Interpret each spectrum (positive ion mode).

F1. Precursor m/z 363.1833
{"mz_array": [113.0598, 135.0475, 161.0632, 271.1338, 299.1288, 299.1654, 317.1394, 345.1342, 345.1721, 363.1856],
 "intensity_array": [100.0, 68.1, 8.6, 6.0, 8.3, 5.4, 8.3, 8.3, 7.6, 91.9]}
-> No annotation. It comes off at 6.1 min.

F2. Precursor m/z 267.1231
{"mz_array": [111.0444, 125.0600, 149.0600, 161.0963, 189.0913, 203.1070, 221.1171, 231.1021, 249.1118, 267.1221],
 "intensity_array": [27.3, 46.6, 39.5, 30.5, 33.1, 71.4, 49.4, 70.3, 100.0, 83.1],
 "assignment": ["C6H7O2+ (loss of C8H12O3)", "C7H9O2+ (loss of C7H10O3)", "C9H9O2+ (loss of C5H10O3)", "C11H13O+ (loss of C3H6O4)", "C12H13O2+ (loss of C2H6O3)", "C13H15O2+ (loss of CH2O2 + H2O)", "C13H17O3+ (loss of CH2O2)", "C14H15O3+ (loss of 2 H2O)", "C14H17O4+ (loss of H2O)", "precursor"]}
-> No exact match. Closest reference: artemisinin, CC1CCC2C(C)C(=O)OC3OC4(C)CCC1C32OO4 ([M+H-H2O]+ 265.1434), shifted by +1.9793 (+O -CH2). That gives C14H19O5+. The scaffold is a hypothesis. It comes off at 5.1 min.

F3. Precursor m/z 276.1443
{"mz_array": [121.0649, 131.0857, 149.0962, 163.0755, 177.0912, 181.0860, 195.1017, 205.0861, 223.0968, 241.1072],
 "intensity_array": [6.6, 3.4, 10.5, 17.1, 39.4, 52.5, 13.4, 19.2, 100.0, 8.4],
 "assignment": ["C8H9O+ (loss of C4H13NO5)", "", "C10H13O+ (loss of C2H9NO5)", "C10H11O2+ (loss of C2H11NO4)", "C11H13O2+ (loss of CH9NO4)", "C10H13O3+ (loss of C2H9NO3)", "C11H15O3+ (loss of CH7NO3)", "C12H13O3+ (loss of H9NO3)", "C12H15O4+ (loss of 2 H2O + NH3)", "C12H17O5+ (loss of H2O + NH3)"]}
-> Ion formula C12H22NO6+; adduct and structure open. It comes off at 4.7 min.

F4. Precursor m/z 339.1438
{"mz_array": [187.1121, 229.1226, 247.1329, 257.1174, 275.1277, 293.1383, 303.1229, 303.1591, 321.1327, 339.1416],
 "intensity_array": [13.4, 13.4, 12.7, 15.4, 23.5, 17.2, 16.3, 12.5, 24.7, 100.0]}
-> Unassigned. It comes off at 6.0 min.

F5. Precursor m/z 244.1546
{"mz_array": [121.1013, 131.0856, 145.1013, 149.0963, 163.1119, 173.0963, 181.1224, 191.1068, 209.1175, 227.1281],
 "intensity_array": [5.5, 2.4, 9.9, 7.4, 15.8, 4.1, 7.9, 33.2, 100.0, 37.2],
 "assignment": ["C9H13+ (loss of C3H9NO4)", "", "C11H13+ (loss of CH9NO4)", "C10H13O+ (loss of C2H9NO3)", "C11H15O+ (loss of CH7NO3)", "C12H13O+ (loss of H9NO3)", "C11H17O2+ (loss of CH5NO2)", "C12H15O2+ (loss of 2 H2O + NH3)", "C12H17O3+ (loss of H2O + NH3)", "C12H19O4+ (loss of NH3)"]}
-> Ion formula C12H22NO4+; adduct and structure open. It comes off at 6.2 min.

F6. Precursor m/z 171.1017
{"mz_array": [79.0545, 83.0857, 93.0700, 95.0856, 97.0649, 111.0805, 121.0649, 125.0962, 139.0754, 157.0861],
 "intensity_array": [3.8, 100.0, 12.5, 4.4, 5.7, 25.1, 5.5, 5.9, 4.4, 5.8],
 "assignment": ["C6H7+ (loss of C3H8O3)", "C6H11+ (loss of C3H4O3)", "C7H9+ (loss of C2H6O3)", "C7H11+ (loss of C2H4O3)", "C6H9O+ (loss of C3H6O2)", "C7H11O+ (loss of C2H4O2)", "C8H9O+ (loss of CH6O2)", "C8H13O+ (loss of CH2O2)", "C8H11O2+ (loss of CH4O)", ""]}
-> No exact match. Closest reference: Vanylglycol, COc1cc(C(O)CO)ccc1O ([M+H-H2O]+ 167.0703), shifted by +4.0313 (+H4). Ion formula C9H15O3+. Treat the relationship as a lead only. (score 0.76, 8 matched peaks). It comes off at 7.0 min.

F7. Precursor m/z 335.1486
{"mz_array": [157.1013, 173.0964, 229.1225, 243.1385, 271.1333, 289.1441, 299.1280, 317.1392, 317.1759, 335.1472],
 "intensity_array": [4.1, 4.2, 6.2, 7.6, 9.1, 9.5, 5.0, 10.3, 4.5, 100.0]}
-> No annotation. It comes off at 6.4 min.

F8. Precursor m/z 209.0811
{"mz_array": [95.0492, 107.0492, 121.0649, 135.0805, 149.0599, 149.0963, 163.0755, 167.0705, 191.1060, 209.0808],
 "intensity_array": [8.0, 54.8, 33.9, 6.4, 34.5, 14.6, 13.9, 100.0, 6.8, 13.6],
 "assignment": ["C6H7O+ (loss of C5H6O3)", "C7H7O+ (loss of C4H6O3)", "C8H9O+ (loss of C3H4O3)", "C9H11O+ (loss of C2H2O3)", "C9H9O2+ (loss of C2H4O2)", "", "C10H11O2+ (loss of CH2O2)", "C9H11O3+ (loss of C2H2O)", "", "precursor"]}
-> Ion formula C11H13O4+; adduct and structure open. It comes off at 5.4 min.

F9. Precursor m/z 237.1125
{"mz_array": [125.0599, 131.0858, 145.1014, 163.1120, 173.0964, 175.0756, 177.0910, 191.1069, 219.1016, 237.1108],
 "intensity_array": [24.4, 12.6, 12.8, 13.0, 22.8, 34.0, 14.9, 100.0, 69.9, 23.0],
 "assignment": ["", "C10H11+ (loss of C3H6O4)", "C11H13+ (loss of C2H4O4)", "C11H15O+ (loss of C2H2O3)", "C12H13O+ (loss of CH2O2 + H2O)", "", "C11H13O2+ (loss of C2H4O2)", "C12H15O2+ (loss of CH2O2)", "C13H15O3+ (loss of H2O)", "precursor"]}
-> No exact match. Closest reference: a known compound, CC(C(=O)O)=C1CCC2(C)CCC(=O)C(C)C2C1=O ([M+H]+ 265.1434), shifted by -28.0313 (-C2H4). Formula C13H16O4, [M+H]+. The scaffold is a hypothesis. It comes off at 5.1 min.

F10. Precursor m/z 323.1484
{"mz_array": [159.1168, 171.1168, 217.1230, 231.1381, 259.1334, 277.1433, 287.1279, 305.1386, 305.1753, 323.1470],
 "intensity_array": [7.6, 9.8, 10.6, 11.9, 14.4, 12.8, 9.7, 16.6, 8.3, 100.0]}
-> Unknown. It comes off at 6.5 min.

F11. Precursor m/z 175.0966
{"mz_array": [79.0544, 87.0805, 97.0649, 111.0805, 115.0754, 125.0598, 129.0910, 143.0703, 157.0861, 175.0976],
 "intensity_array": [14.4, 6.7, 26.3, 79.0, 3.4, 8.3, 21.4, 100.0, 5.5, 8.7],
 "assignment": ["C6H7+ (loss of C2H8O4)", "C5H11O+ (loss of C3H4O3)", "C6H9O+ (loss of C2H6O3)", "C7H11O+ (loss of CH2O2 + H2O)", "", "C7H9O2+ (loss of CH6O2)", "C7H13O2+ (loss of CH2O2)", "C7H11O3+ (loss of CH4O)", "C8H13O3+ (loss of H2O)", "precursor"]}
-> Ion formula C8H15O4+; adduct and structure open. It comes off at 5.9 min.

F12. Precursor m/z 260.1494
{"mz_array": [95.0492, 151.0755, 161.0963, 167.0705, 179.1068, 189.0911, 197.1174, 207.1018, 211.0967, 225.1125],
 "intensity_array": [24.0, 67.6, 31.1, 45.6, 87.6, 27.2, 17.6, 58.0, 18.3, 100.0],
 "assignment": ["C6H7O+ (loss of C6H15NO4)", "C9H11O2+ (loss of C3H11NO3)", "C11H13O+ (loss of CH9NO4)", "C9H11O3+ (loss of C3H11NO2)", "C11H15O2+ (loss of CH7NO3)", "C12H13O2+ (loss of H9NO3)", "C11H17O3+ (loss of CH5NO2)", "C12H15O3+ (loss of 2 H2O + NH3)", "C11H15O4+ (loss of CH7NO)", "C12H17O4+ (loss of H2O + NH3)"]}
-> Ion formula C12H22NO5+; adduct and structure open. It comes off at 5.5 min.

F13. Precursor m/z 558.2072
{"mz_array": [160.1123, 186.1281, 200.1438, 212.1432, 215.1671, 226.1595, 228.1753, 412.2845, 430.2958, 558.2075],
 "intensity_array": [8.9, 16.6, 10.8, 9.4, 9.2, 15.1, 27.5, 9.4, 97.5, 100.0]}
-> No annotation. It comes off at 6.8 min.

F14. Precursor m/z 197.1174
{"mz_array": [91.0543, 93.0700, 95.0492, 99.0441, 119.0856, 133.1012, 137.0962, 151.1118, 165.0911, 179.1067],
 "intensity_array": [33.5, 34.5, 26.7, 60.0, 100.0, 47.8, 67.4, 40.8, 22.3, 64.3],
 "assignment": ["C7H7+ (loss of C4H10O3)", "C7H9+ (loss of C4H8O3)", "C6H7O+ (loss of C5H10O2)", "", "C9H11+ (loss of C2H6O3)", "C10H13+ (loss of CH2O2 + H2O)", "C9H13O+ (loss of C2H4O2)", "C10H15O+ (loss of CH2O2)", "C10H13O2+ (loss of CH4O)", "C11H15O2+ (loss of H2O)"]}
-> Level 3: related to the [M+H]+ ion of Methyl jasmonate, CCC=CCC1C(=O)CCC1CC(=O)OC, with -C2H4 (-28.0313 Da). Likely C11H16O3, observed as [M+H]+. The link is tentative. It comes off at 5.7 min.

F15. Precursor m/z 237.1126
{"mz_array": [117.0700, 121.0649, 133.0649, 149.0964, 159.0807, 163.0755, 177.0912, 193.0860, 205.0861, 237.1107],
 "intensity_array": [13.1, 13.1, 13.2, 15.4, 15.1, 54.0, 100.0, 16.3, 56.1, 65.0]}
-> Unassigned. It comes off at 5.8 min.

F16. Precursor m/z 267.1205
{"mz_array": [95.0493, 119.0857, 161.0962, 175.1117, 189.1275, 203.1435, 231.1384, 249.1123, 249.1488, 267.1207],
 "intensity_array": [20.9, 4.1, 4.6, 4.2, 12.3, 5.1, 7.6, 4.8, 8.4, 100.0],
 "assignment": ["C6H7O+ (loss of C6H13NaO4)", "C9H11+ (loss of C3H9NaO5)", "C11H13O+ (loss of CH7NaO4)", "C12H15O+ (loss of H5NaO4)", "", "", "", "", "", "precursor"]}
-> Ion formula C12H20NaO5+; adduct and structure open. This ion alone may not settle the call. It comes off at 6.9 min.

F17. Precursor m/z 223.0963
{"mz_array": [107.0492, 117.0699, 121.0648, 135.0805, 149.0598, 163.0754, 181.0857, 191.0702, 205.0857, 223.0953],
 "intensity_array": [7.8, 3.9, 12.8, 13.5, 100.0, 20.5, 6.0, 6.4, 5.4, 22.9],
 "assignment": ["C7H7O+ (loss of C5H8O3)", "", "C8H9O+ (loss of C4H6O3)", "C9H11O+ (loss of C3H4O3)", "C9H9O2+ (loss of C3H6O2)", "C10H11O2+ (loss of C2H4O2)", "C10H13O3+ (loss of C2H2O)", "C11H11O3+ (loss of CH4O)", "C12H13O3+ (loss of H2O)", "precursor"]}
-> Ion formula C12H15O4+; adduct and structure open. It comes off at 5.2 min.

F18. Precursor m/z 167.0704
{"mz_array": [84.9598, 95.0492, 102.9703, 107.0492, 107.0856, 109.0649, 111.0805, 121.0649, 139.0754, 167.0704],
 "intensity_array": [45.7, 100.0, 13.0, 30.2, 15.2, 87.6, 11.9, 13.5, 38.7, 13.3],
 "assignment": ["", "C6H7O+ (loss of C3H4O2)", "", "C7H7O+ (loss of C2H4O2)", "", "C7H9O+ (loss of C2H2O2)", "C7H11O+ (loss of C2O2)", "C8H9O+ (loss of CH2O2)", "C8H11O2+ (loss of CO)", "precursor"]}
-> Ion formula C9H11O3+; adduct and structure open. Possibly an in-source product of F12. It comes off at 5.4 min.

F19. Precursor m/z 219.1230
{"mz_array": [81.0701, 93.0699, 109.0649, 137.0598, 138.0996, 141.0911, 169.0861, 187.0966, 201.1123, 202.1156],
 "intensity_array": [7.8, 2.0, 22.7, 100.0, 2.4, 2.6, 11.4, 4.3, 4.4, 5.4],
 "assignment": ["C6H9+ (loss of C4H10O5)", "", "C7H9O+ (loss of C3H10O4)", "C8H9O2+ (loss of C2H10O3)", "", "", "C9H13O3+ (loss of CH6O2)", "C9H15O4+ (loss of CH4O)", "C10H17O4+ (loss of H2O)", ""]}
-> Ion C10H19O5+, likely [M+H]+ of C10H18O5; structure open. It comes off at 5.8 min.

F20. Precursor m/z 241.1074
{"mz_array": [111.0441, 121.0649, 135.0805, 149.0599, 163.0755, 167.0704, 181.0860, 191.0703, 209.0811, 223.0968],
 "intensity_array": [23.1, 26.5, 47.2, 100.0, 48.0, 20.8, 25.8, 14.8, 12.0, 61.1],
 "assignment": ["C6H7O2+ (loss of C6H10O3)", "C8H9O+ (loss of C4H8O4)", "C9H11O+ (loss of C3H6O4)", "C9H9O2+ (loss of C3H8O3)", "C10H11O2+ (loss of C2H6O3)", "C9H11O3+ (loss of C3H6O2)", "C10H13O3+ (loss of C2H4O2)", "C11H11O3+ (loss of CH6O2)", "C11H13O4+ (loss of CH4O)", "C12H15O4+ (loss of H2O)"]}
-> Ion C12H17O5+, likely [M+H]+ of C12H16O5; structure open. It comes off at 5.2 min.

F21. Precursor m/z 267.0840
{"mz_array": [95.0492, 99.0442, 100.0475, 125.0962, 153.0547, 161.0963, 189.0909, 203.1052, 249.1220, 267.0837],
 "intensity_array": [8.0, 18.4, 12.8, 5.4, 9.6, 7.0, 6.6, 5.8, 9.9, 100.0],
 "assignment": ["C6H7O+ (loss of C5H9NaO5)", "C5H7O2+ (loss of C6H9NaO4)", "", "C8H13O+ (loss of C3H3NaO5)", "C8H9O3+ (loss of C3H7NaO3)", "", "", "", "", "precursor"]}
-> Ion formula C11H16NaO6+; adduct and structure open. This ion alone may not settle the call. It comes off at 4.7 min.

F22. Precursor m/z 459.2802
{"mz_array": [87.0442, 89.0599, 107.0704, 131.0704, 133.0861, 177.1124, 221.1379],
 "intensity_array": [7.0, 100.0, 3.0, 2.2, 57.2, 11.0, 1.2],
 "assignment": ["C4H7O2+", "C4H9O2+", "", "", "C6H13O3+", "C8H17O4+", ""]}
-> Ion formula C20H43O11+; adduct and structure open. Class: Organooxygen compounds. It comes off at 4.6 min.

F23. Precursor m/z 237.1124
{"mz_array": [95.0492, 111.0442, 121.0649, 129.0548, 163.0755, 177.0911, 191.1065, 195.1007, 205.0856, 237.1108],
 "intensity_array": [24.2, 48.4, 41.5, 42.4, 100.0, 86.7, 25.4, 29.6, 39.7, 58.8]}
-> Not annotated. It comes off at 6.1 min.

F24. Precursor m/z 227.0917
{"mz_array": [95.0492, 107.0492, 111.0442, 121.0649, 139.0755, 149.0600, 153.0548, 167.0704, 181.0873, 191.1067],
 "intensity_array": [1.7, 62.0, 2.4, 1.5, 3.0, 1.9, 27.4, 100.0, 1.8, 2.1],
 "assignment": ["", "C7H7O+ (loss of C4H8O4)", "", "", "", "", "C8H9O3+ (loss of C3H6O2)", "C9H11O3+ (loss of C2H4O2)", "", ""]}
-> Ion formula C11H15O5+; adduct and structure open. It comes off at 4.6 min.

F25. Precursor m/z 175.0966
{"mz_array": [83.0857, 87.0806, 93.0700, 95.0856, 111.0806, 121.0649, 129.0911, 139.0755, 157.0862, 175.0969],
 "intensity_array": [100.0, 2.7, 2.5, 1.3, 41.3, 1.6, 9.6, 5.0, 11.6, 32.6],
 "assignment": ["C6H11+ (loss of C2H4O4)", "C5H11O+ (loss of C3H4O3)", "C7H9+ (loss of CH6O4)", "C7H11+ (loss of CH4O4)", "C7H11O+ (loss of CH2O2 + H2O)", "C8H9O+ (loss of 3 H2O)", "C7H13O2+ (loss of CH2O2)", "C8H11O2+ (loss of 2 H2O)", "C8H13O3+ (loss of H2O)", "precursor"]}
-> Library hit: Suberic acid; C8H14O4; [M+H]+; O=C(O)CCCCCCC(=O)O. In shorthand, FA 8:1;O2. Belongs to Fatty Acyls. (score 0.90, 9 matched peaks). It comes off at 5.2 min.

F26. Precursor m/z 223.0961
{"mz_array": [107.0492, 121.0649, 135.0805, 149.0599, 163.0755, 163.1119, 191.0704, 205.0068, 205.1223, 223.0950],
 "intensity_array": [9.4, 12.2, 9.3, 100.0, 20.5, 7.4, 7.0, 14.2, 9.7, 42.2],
 "assignment": ["C7H7O+ (loss of C5H8O3)", "C8H9O+ (loss of C4H6O3)", "C9H11O+ (loss of C3H4O3)", "C9H9O2+ (loss of C3H6O2)", "C10H11O2+ (loss of C2H4O2)", "", "C11H11O3+ (loss of CH4O)", "", "", "precursor"]}
-> Ion formula C12H15O4+; adduct and structure open. It comes off at 6.8 min.

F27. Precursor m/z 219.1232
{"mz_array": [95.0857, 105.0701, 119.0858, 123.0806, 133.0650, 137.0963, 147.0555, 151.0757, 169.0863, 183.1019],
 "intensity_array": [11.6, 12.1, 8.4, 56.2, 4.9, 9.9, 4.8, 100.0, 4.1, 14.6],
 "assignment": ["C7H11+ (loss of C3H8O5)", "C8H9+ (loss of C2H10O5)", "C9H11+ (loss of CH8O5)", "C8H11O+ (loss of C2H8O4)", "C9H9O+ (loss of CH10O4)", "C9H13O+ (loss of CH6O4)", "", "C9H11O2+ (loss of CH8O3)", "C9H13O3+ (loss of CH6O2)", "C10H15O3+ (loss of 2 H2O)"]}
-> Ion C10H19O5+, likely [M+H]+ of C10H18O5; structure open. Class: Hydroxy acids and derivatives. It comes off at 5.0 min.

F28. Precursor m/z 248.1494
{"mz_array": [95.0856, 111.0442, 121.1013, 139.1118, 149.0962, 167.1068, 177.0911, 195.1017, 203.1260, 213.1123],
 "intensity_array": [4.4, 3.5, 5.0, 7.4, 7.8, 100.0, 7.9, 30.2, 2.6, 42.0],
 "assignment": ["C7H11+ (loss of C4H11NO5)", "C6H7O2+ (loss of C5H15NO3)", "C9H13+ (loss of C2H9NO5)", "C9H15O+ (loss of C2H7NO4)", "C10H13O+ (loss of CH9NO4)", "C10H15O2+ (loss of CH7NO3)", "C11H13O2+ (loss of H9NO3)", "C11H15O3+ (loss of 2 H2O + NH3)", "", "C11H17O4+ (loss of H2O + NH3)"]}
-> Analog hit: 4-Oxododecanedioic acid | O=C(O)CCCCCCCC(=O)CCC(=O)O | [M+NH4]+ | delta -14.0157 | -CH2. Likely C11H18O5, observed as [M+NH4]+. Treat the relationship as a lead only. It comes off at 5.7 min.

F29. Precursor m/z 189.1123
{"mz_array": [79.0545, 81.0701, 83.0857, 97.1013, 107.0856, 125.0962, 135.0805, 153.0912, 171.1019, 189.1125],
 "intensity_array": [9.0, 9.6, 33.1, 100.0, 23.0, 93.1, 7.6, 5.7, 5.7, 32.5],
 "assignment": ["C6H7+ (loss of C3H10O4)", "C6H9+ (loss of C3H8O4)", "C6H11+ (loss of C3H6O4)", "C7H13+ (loss of C2H4O4)", "C8H11+ (loss of CH6O4)", "C8H13O+ (loss of CH2O2 + H2O)", "C9H11O+ (loss of 3 H2O)", "C9H13O2+ (loss of 2 H2O)", "C9H15O3+ (loss of H2O)", "precursor"]}
-> [M+H]+, C9H16O4, C(CCCCCC(=O)O)CC(=O)O, Azelaic acid [level 2]. Belongs to Lipids and lipid-like molecules / Fatty Acyls. It comes off at 6.1 min.

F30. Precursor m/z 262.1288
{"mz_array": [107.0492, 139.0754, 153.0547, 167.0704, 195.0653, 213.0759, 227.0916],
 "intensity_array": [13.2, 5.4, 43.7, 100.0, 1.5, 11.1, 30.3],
 "assignment": ["C7H7O+ (loss of C4H13NO5)", "C8H11O2+ (loss of C3H9NO4)", "C8H9O3+ (loss of C3H11NO3)", "C9H11O3+ (loss of C2H9NO3)", "", "C10H13O5+ (loss of CH7NO)", "C11H15O5+ (loss of H2O + NH3)"]}
-> Ion C11H20NO6+, likely [M+NH4]+ of C11H16O6; structure open. It comes off at 4.6 min.

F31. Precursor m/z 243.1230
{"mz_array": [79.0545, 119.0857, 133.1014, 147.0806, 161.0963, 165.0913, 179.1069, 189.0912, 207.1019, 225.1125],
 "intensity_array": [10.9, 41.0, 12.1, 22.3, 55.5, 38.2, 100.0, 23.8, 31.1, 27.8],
 "assignment": ["C6H7+ (loss of C6H12O5)", "C9H11+ (loss of C3H8O5)", "C10H13+ (loss of C2H6O5)", "C10H11O+ (loss of C2H8O4)", "C11H13O+ (loss of CH6O4)", "C10H13O2+ (loss of C2H6O3)", "C11H15O2+ (loss of CH2O2 + H2O)", "C12H13O2+ (loss of 3 H2O)", "C12H15O3+ (loss of 2 H2O)", "C12H17O4+ (loss of H2O)"]}
-> Ion C12H19O5+, likely [M+H]+ of C12H18O5; structure open. It comes off at 5.2 min.

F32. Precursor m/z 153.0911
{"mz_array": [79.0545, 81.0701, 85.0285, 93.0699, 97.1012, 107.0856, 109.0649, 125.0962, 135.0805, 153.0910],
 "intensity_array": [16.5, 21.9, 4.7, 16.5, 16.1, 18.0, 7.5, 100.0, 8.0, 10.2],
 "assignment": ["C6H7+ (loss of C3H6O2)", "C6H9+ (loss of C3H4O2)", "C4H5O2+ (loss of C5H8)", "C7H9+ (loss of C2H4O2)", "C7H13+ (loss of C2O2)", "C8H11+ (loss of CH2O2)", "C7H9O+ (loss of C2H4O)", "C8H13O+ (loss of CO)", "C9H11O+ (loss of H2O)", "precursor"]}
-> Ion formula C9H13O2+; adduct and structure open. It comes off at 4.9 min.

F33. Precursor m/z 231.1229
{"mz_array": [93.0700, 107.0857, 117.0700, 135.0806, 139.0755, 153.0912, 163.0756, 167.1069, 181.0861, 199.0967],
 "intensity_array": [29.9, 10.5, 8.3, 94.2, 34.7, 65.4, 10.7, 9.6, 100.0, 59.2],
 "assignment": ["C7H9+ (loss of C4H10O5)", "C8H11+ (loss of C3H8O5)", "C9H9+ (loss of C2H10O5)", "C9H11O+ (loss of C2H8O4)", "C8H11O2+ (loss of C3H8O3)", "C9H13O2+ (loss of C2H6O3)", "C10H11O2+ (loss of CH8O3)", "C10H15O2+ (loss of CH2O2 + H2O)", "C10H13O3+ (loss of CH6O2)", "C10H15O4+ (loss of CH4O)"]}
-> Ion C11H19O5+, likely [M+H]+ of C11H18O5; structure open. It comes off at 6.0 min.

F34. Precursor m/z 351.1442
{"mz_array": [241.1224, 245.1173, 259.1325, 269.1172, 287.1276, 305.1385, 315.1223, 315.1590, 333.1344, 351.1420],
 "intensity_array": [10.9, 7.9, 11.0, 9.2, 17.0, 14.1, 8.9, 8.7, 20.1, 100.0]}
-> No annotation. It comes off at 5.8 min.

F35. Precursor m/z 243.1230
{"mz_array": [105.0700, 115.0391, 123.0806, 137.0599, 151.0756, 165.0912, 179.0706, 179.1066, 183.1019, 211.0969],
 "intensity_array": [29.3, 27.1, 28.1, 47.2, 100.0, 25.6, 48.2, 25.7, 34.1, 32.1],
 "assignment": ["C8H9+ (loss of C4H10O5)", "C5H7O3+ (loss of C7H12O2)", "C8H11O+ (loss of C4H8O4)", "C8H9O2+ (loss of C4H10O3)", "C9H11O2+ (loss of C3H8O3)", "C10H13O2+ (loss of C2H6O3)", "C10H11O3+ (loss of C2H8O2)", "C11H15O2+ (loss of CH2O2 + H2O)", "C10H15O3+ (loss of C2H4O2)", "C11H15O4+ (loss of CH4O)"]}
-> Ion C12H19O5+, likely [M+H]+ of C12H18O5; structure open. It comes off at 5.6 min.

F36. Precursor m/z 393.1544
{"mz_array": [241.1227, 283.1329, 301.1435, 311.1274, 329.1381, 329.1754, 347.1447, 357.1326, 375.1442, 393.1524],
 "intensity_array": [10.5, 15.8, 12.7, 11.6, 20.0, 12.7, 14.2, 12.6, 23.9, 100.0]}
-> No confident match or formula. It comes off at 6.2 min.

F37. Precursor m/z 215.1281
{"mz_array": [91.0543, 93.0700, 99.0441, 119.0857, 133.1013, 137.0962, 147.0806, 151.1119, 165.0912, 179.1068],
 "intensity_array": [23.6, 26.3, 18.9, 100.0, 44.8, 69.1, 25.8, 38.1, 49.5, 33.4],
 "assignment": ["C7H7+ (loss of C4H12O4)", "C7H9+ (loss of C4H10O4)", "C5H7O2+ (loss of C6H12O2)", "C9H11+ (loss of C2H8O4)", "C10H13+ (loss of CH6O4)", "C9H13O+ (loss of C2H6O3)", "C10H11O+ (loss of CH8O3)", "C10H15O+ (loss of CH2O2 + H2O)", "C10H13O2+ (loss of CH6O2)", "C11H15O2+ (loss of 2 H2O)"]}
-> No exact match. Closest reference: 12-hydroxyjasmonic acid, O=C(O)CC1CCC(=O)C1CC=CCCO ([M+H]+ 227.1278), shifted by -12.0000 (-C). That gives C11H18O4 ([M+H]+). The scaffold is a hypothesis. It comes off at 5.6 min.

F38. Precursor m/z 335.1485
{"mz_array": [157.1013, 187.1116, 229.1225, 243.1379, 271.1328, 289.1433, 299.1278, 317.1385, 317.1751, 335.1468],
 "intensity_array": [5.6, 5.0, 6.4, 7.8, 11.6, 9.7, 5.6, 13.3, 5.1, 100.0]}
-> Unassigned. It comes off at 6.3 min.

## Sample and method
Source given for the study: environmental samples
Mass spectrometer: Q Exactive
Extract: solid phase extraction (PPL), methanol
Method: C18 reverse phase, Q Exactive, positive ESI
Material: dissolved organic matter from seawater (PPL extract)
Data set: Lab ETNP 2017 and 2018
MassIVE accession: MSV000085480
